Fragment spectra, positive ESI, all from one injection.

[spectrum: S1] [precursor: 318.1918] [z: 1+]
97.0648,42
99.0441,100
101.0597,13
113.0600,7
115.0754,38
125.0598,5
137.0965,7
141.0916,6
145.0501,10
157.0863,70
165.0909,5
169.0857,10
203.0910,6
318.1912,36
Likely formula C15H24O6 ([M+NH4]+, ion C15H28NO6+). Elutes at 4 s.

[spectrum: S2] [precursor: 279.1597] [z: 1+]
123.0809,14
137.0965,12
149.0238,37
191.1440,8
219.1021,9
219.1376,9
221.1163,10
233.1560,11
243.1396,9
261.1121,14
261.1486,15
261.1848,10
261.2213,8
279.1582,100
Likely formula C16H22O4 ([M+H]+, ion C16H23O4+). Elutes at 20 s.

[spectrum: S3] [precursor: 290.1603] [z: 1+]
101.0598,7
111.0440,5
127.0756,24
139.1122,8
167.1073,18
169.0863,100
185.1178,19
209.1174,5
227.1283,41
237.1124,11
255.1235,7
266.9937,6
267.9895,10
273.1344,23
Peaks explained: 273.1344 C13H21O6+, 227.1283 C12H19O4+, 185.1178 C10H17O3+, 169.0863 C9H13O3+, 167.1073 C10H15O2+, 127.0756 C7H11O2+. The ion is C13H24NO6+. Elutes at 12 s.

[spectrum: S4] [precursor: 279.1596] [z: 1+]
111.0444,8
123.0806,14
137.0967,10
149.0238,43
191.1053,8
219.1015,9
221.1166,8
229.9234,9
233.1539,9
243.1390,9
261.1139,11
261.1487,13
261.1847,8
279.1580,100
Likely formula C16H22O4 ([M+H]+, ion C16H23O4+). Elutes at 7 s.
Structure candidates for C16H22O4 [M+H]+, most likely first: Dibutyl phthalate, CCCCOC(=O)c1ccccc1C(=O)OCCCC (16%); CCC1=C2CC3(C)C(C)C(O)CC4OC43CC2OC1=O (4%); Octyl hydrogen phthalate, CCCCCCCCOC(=O)c1ccccc1C(=O)O (3%); other (77%)

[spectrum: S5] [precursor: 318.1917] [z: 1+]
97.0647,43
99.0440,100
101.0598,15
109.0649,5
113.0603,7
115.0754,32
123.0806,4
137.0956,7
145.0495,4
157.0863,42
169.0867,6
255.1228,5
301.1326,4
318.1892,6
Likely formula C15H24O6 ([M+NH4]+, ion C15H28NO6+). Elutes at 18 s.

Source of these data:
Species: Homo sapiens
Mass spectrometer: LTQ Velos ETD
Material: cerebrospinal fluid
Clinical group: reference population (no known metabolic disease)
Method: lipidomics LC-MS/MS positive mode
Title: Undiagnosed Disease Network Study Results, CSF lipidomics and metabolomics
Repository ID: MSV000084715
